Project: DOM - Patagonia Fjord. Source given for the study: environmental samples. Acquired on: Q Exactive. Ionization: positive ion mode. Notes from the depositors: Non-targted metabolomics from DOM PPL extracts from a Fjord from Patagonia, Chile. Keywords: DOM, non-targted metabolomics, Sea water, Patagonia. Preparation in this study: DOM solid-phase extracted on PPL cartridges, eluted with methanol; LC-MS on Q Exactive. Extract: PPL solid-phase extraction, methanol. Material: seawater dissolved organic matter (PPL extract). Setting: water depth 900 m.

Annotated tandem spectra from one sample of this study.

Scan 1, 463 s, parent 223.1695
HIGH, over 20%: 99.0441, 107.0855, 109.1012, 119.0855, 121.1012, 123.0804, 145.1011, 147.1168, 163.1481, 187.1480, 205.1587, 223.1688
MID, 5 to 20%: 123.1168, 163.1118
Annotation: C14H23O2+; most likely C14H22O2 as [M+H]+. No structure assigned. Confidence 0.81.
Peak assignments: 99.0441: C5H7O2+ | 107.0855: C8H11+ | 109.1012: C8H13+ | 119.0855: C9H11+ | 123.1168: C9H15+ | 145.1011: C11H13+ loss of C3H10O2 | 147.1168: C11H15+ loss of C3H8O2 | 163.1118: C11H15O+ loss of C3H8O | 163.1481: C12H19+ loss of C2H4O2 | 187.1480: C14H19+ loss of 2 H2O | 205.1587: C14H21O+ loss of H2O | 223.1688: C14H23O2+ precursor

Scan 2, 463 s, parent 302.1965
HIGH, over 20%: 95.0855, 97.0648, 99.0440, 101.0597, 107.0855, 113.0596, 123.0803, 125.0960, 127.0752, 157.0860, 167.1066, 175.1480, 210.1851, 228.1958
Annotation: The ion is C15H28NO5+. Confidence 0.98.
Peak assignments: 95.0855: C7H11+ | 97.0648: C6H9O+ | 99.0440: C5H7O2+ | 101.0597: C5H9O2+ | 107.0855: C8H11+ | 113.0596: C6H9O2+ | 125.0960: C8H13O+ | 127.0752: C7H11O2+ | 157.0860: C8H13O3+ | 167.1066: C10H15O2+ | 175.1480: C13H19+ | 210.1851: C13H24NO+ loss of C2H4O4 | 228.1958: C13H26NO2+ loss of C2H2O3

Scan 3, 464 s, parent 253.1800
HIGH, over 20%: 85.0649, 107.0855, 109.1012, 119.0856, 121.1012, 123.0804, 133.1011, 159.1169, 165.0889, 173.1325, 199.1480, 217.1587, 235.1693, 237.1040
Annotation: The ion is C15H25O3+. Confidence 1.00.
Peak assignments: 85.0649: C5H9O+ | 107.0855: C8H11+ | 109.1012: C8H13+ | 119.0856: C9H11+ | 133.1011: C10H13+ | 159.1169: C12H15+ loss of C3H10O3 | 173.1325: C13H17+ loss of C2H8O3 | 199.1480: C15H19+ loss of 3 H2O | 217.1587: C15H21O+ loss of 2 H2O | 235.1693: C15H23O2+ loss of H2O

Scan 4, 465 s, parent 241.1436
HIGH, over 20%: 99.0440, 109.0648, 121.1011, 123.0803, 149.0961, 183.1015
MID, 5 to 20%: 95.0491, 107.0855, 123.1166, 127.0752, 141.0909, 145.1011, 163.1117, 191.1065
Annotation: The ion is C13H21O4+. Confidence 1.00.
Peak assignments: 95.0491: C6H7O+ | 99.0440: C5H7O2+ | 107.0855: C8H11+ | 109.0648: C7H9O+ | 123.1166: C9H15+ | 127.0752: C7H11O2+ | 141.0909: C8H13O2+ | 145.1011: C11H13+ loss of C2H8O4 | 149.0961: C10H13O+ loss of C3H8O3 | 163.1117: C11H15O+ loss of C2H6O3 | 183.1015: C10H15O3+ loss of C3H6O | 191.1065: C12H15O2+ loss of CH6O2

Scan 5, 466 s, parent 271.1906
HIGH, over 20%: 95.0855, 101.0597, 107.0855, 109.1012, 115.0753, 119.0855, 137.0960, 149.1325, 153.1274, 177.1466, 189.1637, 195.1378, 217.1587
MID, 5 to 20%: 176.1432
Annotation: C15H27O4+; most likely C15H26O4 as [M+H]+. No structure assigned. Confidence 0.90.
Peak assignments: 95.0855: C7H11+ | 101.0597: C5H9O2+ | 107.0855: C8H11+ | 109.1012: C8H13+ | 115.0753: C6H11O2+ | 119.0855: C9H11+ | 137.0960: C9H13O+ | 149.1325: C11H17+ | 153.1274: C10H17O+ | 189.1637: C14H21+ loss of CH6O4 | 195.1378: C12H19O2+ loss of C3H8O2 | 217.1587: C15H21O+ loss of 3 H2O

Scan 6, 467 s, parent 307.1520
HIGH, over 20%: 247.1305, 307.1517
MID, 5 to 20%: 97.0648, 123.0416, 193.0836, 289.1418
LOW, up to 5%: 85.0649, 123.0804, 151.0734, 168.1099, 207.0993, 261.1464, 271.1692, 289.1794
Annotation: C15H24NaO5+; most likely C15H24O5 as [M+Na]+. No structure assigned. Confidence 0.97.
Candidates for C15H24O5 [M+Na]+, with the chance of each: Dihydroartemisinin, CC1CCC2C(C)C(O)OC3OC4(C)CCC1C32OO4 (0.10) | something else (0.90)
Peak assignments: 85.0649: C5H9O+ | 97.0648: C6H9O+ | 123.0416: C5H8NaO2+ | 151.0734: C7H12NaO2+ | 193.0836: C9H14NaO3+ | 207.0993: C10H16NaO3+ | 247.1305: C13H20NaO3+ loss of C2H4O2 | 261.1464: C14H22NaO3+ loss of CH2O2 | 289.1418: C15H22NaO4+ loss of H2O | 307.1517: C15H24NaO5+ precursor

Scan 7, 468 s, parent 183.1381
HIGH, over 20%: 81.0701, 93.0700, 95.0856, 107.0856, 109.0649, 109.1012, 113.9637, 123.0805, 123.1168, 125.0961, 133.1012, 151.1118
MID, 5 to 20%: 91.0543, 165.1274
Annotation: C11H19O2+; most likely C11H18O2 as [M+H]+. No structure assigned. Confidence 0.92.
Peak assignments: 81.0701: C6H9+ | 91.0543: C7H7+ loss of C4H12O2 | 93.0700: C7H9+ loss of C4H10O2 | 95.0856: C7H11+ loss of C4H8O2 | 107.0856: C8H11+ loss of C3H8O2 | 109.0649: C7H9O+ loss of C4H10O | 109.1012: C8H13+ loss of C3H6O2 | 123.1168: C9H15+ loss of C2H4O2 | 125.0961: C8H13O+ loss of C3H6O | 133.1012: C10H13+ loss of CH6O2 | 151.1118: C10H15O+ loss of CH4O | 165.1274: C11H17O+ loss of H2O

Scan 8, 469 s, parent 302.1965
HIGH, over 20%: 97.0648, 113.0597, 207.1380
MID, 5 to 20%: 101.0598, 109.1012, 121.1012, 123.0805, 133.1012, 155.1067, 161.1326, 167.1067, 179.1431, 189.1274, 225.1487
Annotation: The ion is C15H28NO5+. Confidence 1.00.
Peak assignments: 97.0648: C6H9O+ | 101.0598: C5H9O2+ | 109.1012: C8H13+ | 113.0597: C6H9O2+ | 133.1012: C10H13+ | 155.1067: C9H15O2+ | 161.1326: C12H17+ | 167.1067: C10H15O2+ | 179.1431: C12H19O+ | 189.1274: C13H17O+ | 207.1380: C13H19O2+ loss of C2H9NO3 | 225.1487: C13H21O3+ loss of C2H7NO2

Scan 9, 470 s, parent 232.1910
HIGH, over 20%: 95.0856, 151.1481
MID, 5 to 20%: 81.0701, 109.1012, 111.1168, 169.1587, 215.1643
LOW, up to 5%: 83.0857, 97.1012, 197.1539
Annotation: The ion is C12H26NO3+. Confidence 1.00.
Peak assignments: 81.0701: C6H9+ | 95.0856: C7H11+ | 109.1012: C8H13+ | 111.1168: C8H15+ | 151.1481: C11H19+ loss of CH7NO3 | 169.1587: C11H21O+ loss of CH5NO2 | 215.1643: C12H23O3+ loss of NH3

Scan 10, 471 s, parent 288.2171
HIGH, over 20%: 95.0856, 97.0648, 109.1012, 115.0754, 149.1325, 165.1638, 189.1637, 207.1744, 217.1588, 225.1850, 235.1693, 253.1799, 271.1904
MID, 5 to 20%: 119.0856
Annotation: C15H30NO4+; most likely C15H26O4 as [M+NH4]+. No structure assigned. Confidence 0.98.
Peak assignments: 95.0856: C7H11+ | 97.0648: C6H9O+ | 109.1012: C8H13+ | 115.0754: C6H11O2+ | 119.0856: C9H11+ | 149.1325: C11H17+ | 165.1638: C12H21+ | 189.1637: C14H21+ loss of CH9NO4 | 207.1744: C14H23O+ loss of CH7NO3 | 217.1588: C15H21O+ loss of H9NO3 | 225.1850: C14H25O2+ loss of CH5NO2 | 235.1693: C15H23O2+ loss of 2 H2O + NH3 | 253.1799: C15H25O3+ loss of H2O + NH3 | 271.1904: C15H27O4+ loss of NH3

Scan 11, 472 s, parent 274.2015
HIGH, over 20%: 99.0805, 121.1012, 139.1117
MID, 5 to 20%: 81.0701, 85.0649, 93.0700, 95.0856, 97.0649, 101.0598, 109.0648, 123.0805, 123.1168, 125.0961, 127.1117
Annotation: The ion is C14H28NO4+. Confidence 0.98.
Peak assignments: 81.0701: C6H9+ | 85.0649: C5H9O+ | 93.0700: C7H9+ | 95.0856: C7H11+ | 97.0649: C6H9O+ | 99.0805: C6H11O+ | 101.0598: C5H9O2+ | 109.0648: C7H9O+ | 123.1168: C9H15+ | 125.0961: C8H13O+ | 127.1117: C8H15O+ | 139.1117: C9H15O+

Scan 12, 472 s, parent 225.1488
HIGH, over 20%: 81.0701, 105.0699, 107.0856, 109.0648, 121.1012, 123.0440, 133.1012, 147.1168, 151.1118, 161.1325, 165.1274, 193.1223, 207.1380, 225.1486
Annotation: C13H21O3+; most likely C13H20O3 as [M+H]+. No structure assigned. Confidence 0.92.
Candidates for C13H20O3 [M+H]+, with the chance of each: Methyl jasmonate, CCC=CCC1C(=O)CCC1CC(=O)OC (0.22) | something else (0.78)
Peak assignments: 81.0701: C6H9+ | 105.0699: C8H9+ | 107.0856: C8H11+ | 109.0648: C7H9O+ | 123.0440: C7H7O2+ | 133.1012: C10H13+ loss of C3H8O3 | 147.1168: C11H15+ loss of C2H6O3 | 151.1118: C10H15O+ loss of C3H6O2 | 161.1325: C12H17+ loss of CH2O2 + H2O | 165.1274: C11H17O+ loss of C2H4O2 | 193.1223: C12H17O2+ loss of CH4O | 207.1380: C13H19O2+ loss of H2O | 225.1486: C13H21O3+ precursor

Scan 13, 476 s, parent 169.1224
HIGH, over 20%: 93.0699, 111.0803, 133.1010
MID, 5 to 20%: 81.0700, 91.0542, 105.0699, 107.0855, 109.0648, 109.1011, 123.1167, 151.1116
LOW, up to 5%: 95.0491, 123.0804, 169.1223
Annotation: C10H17O2+; most likely C10H16O2 as [M+H]+. No structure assigned. Confidence 0.85.
Peak assignments: 81.0700: C6H9+ loss of C4H8O2 | 91.0542: C7H7+ loss of C3H10O2 | 93.0699: C7H9+ loss of C3H8O2 | 105.0699: C8H9+ loss of C2H8O2 | 107.0855: C8H11+ loss of C2H6O2 | 109.0648: C7H9O+ loss of C3H8O | 109.1011: C8H13+ loss of C2H4O2 | 111.0803: C7H11O+ loss of C3H6O | 123.1167: C9H15+ loss of CH2O2 | 133.1010: C10H13+ loss of 2 H2O | 151.1116: C10H15O+ loss of H2O | 169.1223: C10H17O2+ precursor

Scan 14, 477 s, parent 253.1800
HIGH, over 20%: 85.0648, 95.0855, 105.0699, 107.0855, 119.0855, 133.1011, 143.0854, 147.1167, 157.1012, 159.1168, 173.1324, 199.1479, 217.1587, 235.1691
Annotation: The ion is C15H25O3+. Confidence 1.00.
Peak assignments: 85.0648: C5H9O+ | 95.0855: C7H11+ | 105.0699: C8H9+ | 107.0855: C8H11+ | 119.0855: C9H11+ | 133.1011: C10H13+ | 147.1167: C11H15+ | 157.1012: C12H13+ loss of C3H12O3 | 159.1168: C12H15+ loss of C3H10O3 | 173.1324: C13H17+ loss of C2H8O3 | 199.1479: C15H19+ loss of 3 H2O | 217.1587: C15H21O+ loss of 2 H2O | 235.1691: C15H23O2+ loss of H2O

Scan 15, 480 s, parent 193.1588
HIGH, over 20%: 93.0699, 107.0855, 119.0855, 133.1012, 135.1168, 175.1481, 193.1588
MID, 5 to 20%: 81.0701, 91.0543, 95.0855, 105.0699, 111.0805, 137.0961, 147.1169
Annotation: The ion is C13H21O+. May be an in-source fragment. Confidence 1.00.
Peak assignments: 81.0701: C6H9+ | 91.0543: C7H7+ | 93.0699: C7H9+ | 95.0855: C7H11+ loss of C6H10O | 105.0699: C8H9+ loss of C5H12O | 107.0855: C8H11+ loss of C5H10O | 111.0805: C7H11O+ loss of C6H10 | 119.0855: C9H11+ loss of C4H10O | 133.1012: C10H13+ loss of C3H8O | 135.1168: C10H15+ loss of C3H6O | 137.0961: C9H13O+ loss of C4H8 | 147.1169: C11H15+ loss of C2H6O | 175.1481: C13H19+ loss of H2O | 193.1588: C13H21O+ precursor

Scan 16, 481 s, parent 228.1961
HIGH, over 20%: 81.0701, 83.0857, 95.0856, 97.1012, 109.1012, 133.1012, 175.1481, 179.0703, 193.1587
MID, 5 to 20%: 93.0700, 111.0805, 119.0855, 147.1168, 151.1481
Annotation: The ion is C13H26NO2+. Confidence 1.00.
Peak assignments: 81.0701: C6H9+ | 83.0857: C6H11+ | 93.0700: C7H9+ | 95.0856: C7H11+ | 97.1012: C7H13+ | 109.1012: C8H13+ | 111.0805: C7H11O+ | 119.0855: C9H11+ | 133.1012: C10H13+ loss of C3H13NO2 | 147.1168: C11H15+ loss of C2H11NO2 | 151.1481: C11H19+ loss of C2H7NO2 | 175.1481: C13H19+ loss of 2 H2O + NH3 | 193.1587: C13H21O+ loss of H2O + NH3

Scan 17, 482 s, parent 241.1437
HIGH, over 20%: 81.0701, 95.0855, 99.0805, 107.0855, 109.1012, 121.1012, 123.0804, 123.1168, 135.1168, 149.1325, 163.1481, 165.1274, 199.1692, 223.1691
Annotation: The ion is C13H21O4+. Confidence 0.97.
Peak assignments: 81.0701: C6H9+ | 95.0855: C7H11+ | 99.0805: C6H11O+ | 107.0855: C8H11+ | 109.1012: C8H13+ | 123.1168: C9H15+ | 135.1168: C10H15+ | 149.1325: C11H17+ loss of C2H4O4 | 163.1481: C12H19+ loss of CH2O4 | 165.1274: C11H17O+ loss of C2H4O3

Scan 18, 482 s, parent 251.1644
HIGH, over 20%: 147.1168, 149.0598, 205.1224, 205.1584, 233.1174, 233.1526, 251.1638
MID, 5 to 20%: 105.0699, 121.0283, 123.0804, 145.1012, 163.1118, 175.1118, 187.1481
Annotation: C15H23O3+; most likely C15H22O3 as [M+H]+. No structure assigned. Confidence 0.94.
Peak assignments: 105.0699: C8H9+ | 121.0283: C7H5O2+ | 145.1012: C11H13+ | 147.1168: C11H15+ | 149.0598: C9H9O2+ | 163.1118: C11H15O+ loss of C4H8O2 | 175.1118: C12H15O+ loss of C3H8O2 | 187.1481: C14H19+ loss of CH2O2 + H2O | 205.1224: C13H17O2+ loss of C2H6O | 205.1584: C14H21O+ loss of CH2O2 | 251.1638: C15H23O3+ precursor

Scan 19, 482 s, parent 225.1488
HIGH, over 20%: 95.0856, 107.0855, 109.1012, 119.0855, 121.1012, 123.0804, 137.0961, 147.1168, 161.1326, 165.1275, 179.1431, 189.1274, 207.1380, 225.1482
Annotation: C13H21O3+; most likely C13H20O3 as [M+H]+. No structure assigned. Confidence 0.79.
Peak assignments: 95.0856: C7H11+ | 107.0855: C8H11+ | 109.1012: C8H13+ | 119.0855: C9H11+ | 137.0961: C9H13O+ loss of C4H8O2 | 147.1168: C11H15+ loss of C2H6O3 | 161.1326: C12H17+ loss of CH2O2 + H2O | 165.1275: C11H17O+ loss of C2H4O2 | 179.1431: C12H19O+ loss of CH2O2 | 189.1274: C13H17O+ loss of 2 H2O | 207.1380: C13H19O2+ loss of H2O | 225.1482: C13H21O3+ precursor

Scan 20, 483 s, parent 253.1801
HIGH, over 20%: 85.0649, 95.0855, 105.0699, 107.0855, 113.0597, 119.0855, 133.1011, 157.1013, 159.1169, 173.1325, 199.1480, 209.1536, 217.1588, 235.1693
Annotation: The ion is C15H25O3+. Confidence 1.00.
Peak assignments: 85.0649: C5H9O+ | 95.0855: C7H11+ | 105.0699: C8H9+ | 107.0855: C8H11+ | 113.0597: C6H9O2+ | 119.0855: C9H11+ | 133.1011: C10H13+ | 157.1013: C12H13+ loss of C3H12O3 | 159.1169: C12H15+ loss of C3H10O3 | 173.1325: C13H17+ loss of C2H8O3 | 199.1480: C15H19+ loss of 3 H2O | 209.1536: C13H21O2+ loss of C2H4O | 217.1588: C15H21O+ loss of 2 H2O | 235.1693: C15H23O2+ loss of H2O

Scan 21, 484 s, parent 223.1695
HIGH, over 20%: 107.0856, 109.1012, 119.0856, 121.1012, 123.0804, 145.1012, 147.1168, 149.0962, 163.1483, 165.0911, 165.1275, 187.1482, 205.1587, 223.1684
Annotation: The ion is C14H23O2+. Confidence 1.00.
Peak assignments: 107.0856: C8H11+ | 109.1012: C8H13+ | 119.0856: C9H11+ | 145.1012: C11H13+ loss of C3H10O2 | 147.1168: C11H15+ loss of C3H8O2 | 149.0962: C10H13O+ loss of C4H10O | 163.1483: C12H19+ loss of C2H4O2 | 165.0911: C10H13O2+ loss of C4H10 | 165.1275: C11H17O+ loss of C3H6O | 187.1482: C14H19+ loss of 2 H2O | 205.1587: C14H21O+ loss of H2O | 223.1684: C14H23O2+ precursor

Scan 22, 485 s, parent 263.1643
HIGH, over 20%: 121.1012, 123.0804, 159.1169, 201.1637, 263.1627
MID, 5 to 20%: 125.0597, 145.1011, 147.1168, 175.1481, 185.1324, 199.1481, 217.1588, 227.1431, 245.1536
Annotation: The ion is C16H23O3+. Confidence 1.00.
Peak assignments: 125.0597: C7H9O2+ | 145.1011: C11H13+ | 147.1168: C11H15+ | 159.1169: C12H15+ | 175.1481: C13H19+ loss of C3H4O3 | 185.1324: C14H17+ loss of C2H6O3 | 199.1481: C15H19+ loss of CH2O2 + H2O | 201.1637: C15H21+ loss of CH2O3 | 217.1588: C15H21O+ loss of CH2O2 | 227.1431: C16H19O+ loss of 2 H2O | 245.1536: C16H21O2+ loss of H2O | 263.1627: C16H23O3+ precursor

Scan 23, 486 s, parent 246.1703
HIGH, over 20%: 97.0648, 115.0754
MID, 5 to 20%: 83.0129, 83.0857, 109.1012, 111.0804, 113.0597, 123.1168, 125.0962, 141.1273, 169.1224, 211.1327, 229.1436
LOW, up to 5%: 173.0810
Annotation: The ion is C12H24NO4+. Confidence 1.00.
Peak assignments: 83.0129: C4H3O2+ | 83.0857: C6H11+ | 97.0648: C6H9O+ | 109.1012: C8H13+ | 111.0804: C7H11O+ | 113.0597: C6H9O2+ | 115.0754: C6H11O2+ | 123.1168: C9H15+ | 125.0962: C8H13O+ | 141.1273: C9H17O+ | 169.1224: C10H17O2+ loss of C2H7NO2 | 173.0810: C8H13O4+ loss of C4H11N | 211.1327: C12H19O3+ loss of H2O + NH3 | 229.1436: C12H21O4+ loss of NH3

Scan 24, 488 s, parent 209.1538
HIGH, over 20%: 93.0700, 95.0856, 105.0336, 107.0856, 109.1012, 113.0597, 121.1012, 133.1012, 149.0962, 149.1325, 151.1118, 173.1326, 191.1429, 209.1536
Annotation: The ion is C13H21O2+. Confidence 1.00.
Peak assignments: 93.0700: C7H9+ | 95.0856: C7H11+ | 105.0336: C7H5O+ | 107.0856: C8H11+ | 109.1012: C8H13+ | 113.0597: C6H9O2+ loss of C7H12 | 133.1012: C10H13+ loss of C3H8O2 | 149.0962: C10H13O+ loss of C3H8O | 149.1325: C11H17+ loss of C2H4O2 | 151.1118: C10H15O+ loss of C3H6O | 173.1326: C13H17+ loss of 2 H2O | 191.1429: C13H19O+ loss of H2O | 209.1536: C13H21O2+ precursor

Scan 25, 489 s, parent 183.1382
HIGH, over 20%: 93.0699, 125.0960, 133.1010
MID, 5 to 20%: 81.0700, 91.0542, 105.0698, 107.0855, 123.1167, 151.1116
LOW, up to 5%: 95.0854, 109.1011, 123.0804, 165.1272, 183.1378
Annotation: The ion is C11H19O2+. Confidence 1.00.
Peak assignments: 81.0700: C6H9+ | 91.0542: C7H7+ loss of C4H12O2 | 93.0699: C7H9+ loss of C4H10O2 | 95.0854: C7H11+ loss of C4H8O2 | 105.0698: C8H9+ loss of C3H10O2 | 107.0855: C8H11+ loss of C3H8O2 | 123.1167: C9H15+ loss of C2H4O2 | 125.0960: C8H13O+ loss of C3H6O | 133.1010: C10H13+ loss of CH6O2 | 151.1116: C10H15O+ loss of CH4O | 183.1378: C11H19O2+ precursor

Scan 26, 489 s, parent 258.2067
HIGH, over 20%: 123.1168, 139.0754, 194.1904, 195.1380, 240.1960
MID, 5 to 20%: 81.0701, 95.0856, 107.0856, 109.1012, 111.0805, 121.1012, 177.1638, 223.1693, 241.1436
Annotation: The ion is C14H28NO3+. Confidence 1.00.
Peak assignments: 81.0701: C6H9+ | 95.0856: C7H11+ | 107.0856: C8H11+ | 109.1012: C8H13+ | 111.0805: C7H11O+ | 123.1168: C9H15+ | 139.0754: C8H11O2+ | 177.1638: C13H21+ loss of CH7NO3 | 194.1904: C13H24N+ loss of CH2O2 + H2O | 195.1380: C12H19O2+ loss of C2H9NO | 223.1693: C14H23O2+ loss of H2O + NH3 | 240.1960: C14H26NO2+ loss of H2O

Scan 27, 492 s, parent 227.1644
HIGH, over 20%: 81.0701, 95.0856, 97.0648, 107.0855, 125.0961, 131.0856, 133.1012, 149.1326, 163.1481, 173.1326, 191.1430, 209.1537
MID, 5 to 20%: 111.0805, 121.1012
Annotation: The ion is C13H23O3+. Confidence 1.00.
Peak assignments: 81.0701: C6H9+ | 95.0856: C7H11+ | 97.0648: C6H9O+ | 107.0855: C8H11+ | 111.0805: C7H11O+ | 125.0961: C8H13O+ | 131.0856: C10H11+ loss of C3H12O3 | 133.1012: C10H13+ loss of C3H10O3 | 149.1326: C11H17+ loss of C2H6O3 | 163.1481: C12H19+ loss of CH2O2 + H2O | 173.1326: C13H17+ loss of 3 H2O | 191.1430: C13H19O+ loss of 2 H2O | 209.1537: C13H21O2+ loss of H2O

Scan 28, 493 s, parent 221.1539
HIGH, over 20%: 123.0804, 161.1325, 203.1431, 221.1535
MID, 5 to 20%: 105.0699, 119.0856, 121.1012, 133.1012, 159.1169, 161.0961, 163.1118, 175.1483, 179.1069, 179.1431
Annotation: The ion is C14H21O2+. Confidence 1.00.
Peak assignments: 105.0699: C8H9+ | 119.0856: C9H11+ | 133.1012: C10H13+ loss of C4H8O2 | 159.1169: C12H15+ loss of C2H6O2 | 161.0961: C11H13O+ loss of C3H8O | 161.1325: C12H17+ loss of C2H4O2 | 163.1118: C11H15O+ loss of C3H6O | 175.1483: C13H19+ loss of CH2O2 | 179.1069: C11H15O2+ loss of C3H6 | 179.1431: C12H19O+ loss of C2H2O | 203.1431: C14H19O+ loss of H2O | 221.1535: C14H21O2+ precursor

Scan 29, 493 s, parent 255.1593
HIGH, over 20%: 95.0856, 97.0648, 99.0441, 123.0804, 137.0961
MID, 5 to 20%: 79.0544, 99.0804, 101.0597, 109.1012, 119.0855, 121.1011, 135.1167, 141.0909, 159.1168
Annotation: The ion is C14H23O4+. Confidence 0.99.
Peak assignments: 79.0544: C6H7+ | 95.0856: C7H11+ | 97.0648: C6H9O+ | 99.0441: C5H7O2+ | 99.0804: C6H11O+ | 101.0597: C5H9O2+ | 109.1012: C8H13+ | 119.0855: C9H11+ | 135.1167: C10H15+ | 137.0961: C9H13O+ | 141.0909: C8H13O2+ | 159.1168: C12H15+ loss of C2H8O4

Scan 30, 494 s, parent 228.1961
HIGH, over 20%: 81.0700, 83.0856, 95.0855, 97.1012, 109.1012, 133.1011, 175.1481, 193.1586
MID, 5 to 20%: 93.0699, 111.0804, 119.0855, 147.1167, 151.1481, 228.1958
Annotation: The ion is C13H26NO2+. Confidence 1.00.
Peak assignments: 81.0700: C6H9+ | 83.0856: C6H11+ | 93.0699: C7H9+ | 95.0855: C7H11+ | 97.1012: C7H13+ | 109.1012: C8H13+ | 111.0804: C7H11O+ | 119.0855: C9H11+ | 133.1011: C10H13+ loss of C3H13NO2 | 147.1167: C11H15+ loss of C2H11NO2 | 151.1481: C11H19+ loss of C2H7NO2 | 175.1481: C13H19+ loss of 2 H2O + NH3 | 193.1586: C13H21O+ loss of H2O + NH3 | 228.1958: C13H26NO2+ precursor

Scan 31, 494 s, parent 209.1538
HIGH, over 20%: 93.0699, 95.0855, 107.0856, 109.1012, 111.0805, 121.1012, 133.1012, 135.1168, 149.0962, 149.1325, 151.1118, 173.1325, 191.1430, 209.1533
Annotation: The ion is C13H21O2+. Confidence 1.00.
Peak assignments: 93.0699: C7H9+ | 95.0855: C7H11+ | 107.0856: C8H11+ | 109.1012: C8H13+ | 111.0805: C7H11O+ loss of C6H10O | 133.1012: C10H13+ loss of C3H8O2 | 135.1168: C10H15+ loss of C3H6O2 | 149.0962: C10H13O+ loss of C3H8O | 149.1325: C11H17+ loss of C2H4O2 | 151.1118: C10H15O+ loss of C3H6O | 173.1325: C13H17+ loss of 2 H2O | 191.1430: C13H19O+ loss of H2O | 209.1533: C13H21O2+ precursor

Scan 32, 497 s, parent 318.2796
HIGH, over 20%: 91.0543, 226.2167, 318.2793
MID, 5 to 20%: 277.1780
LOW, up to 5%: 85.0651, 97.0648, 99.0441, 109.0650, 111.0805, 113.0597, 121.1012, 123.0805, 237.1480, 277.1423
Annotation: The ion is C21H36NO+. Confidence 1.00.
Peak assignments: 85.0651: C5H9O+ | 91.0543: C7H7+ | 97.0648: C6H9O+ | 109.0650: C7H9O+ | 111.0805: C7H11O+ | 226.2167: C14H28NO+ loss of C7H8 | 318.2793: C21H36NO+ precursor

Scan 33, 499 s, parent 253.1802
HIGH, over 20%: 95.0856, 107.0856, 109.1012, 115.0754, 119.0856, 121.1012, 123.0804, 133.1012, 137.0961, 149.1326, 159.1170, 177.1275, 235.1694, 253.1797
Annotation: C15H25O3+; most likely C15H24O3 as [M+H]+. No structure assigned. Confidence 0.81.
Peak assignments: 95.0856: C7H11+ | 107.0856: C8H11+ | 109.1012: C8H13+ | 115.0754: C6H11O2+ | 119.0856: C9H11+ | 133.1012: C10H13+ | 137.0961: C9H13O+ | 149.1326: C11H17+ | 159.1170: C12H15+ loss of C3H10O3 | 177.1275: C12H17O+ loss of C3H8O2 | 235.1694: C15H23O2+ loss of H2O | 253.1797: C15H25O3+ precursor
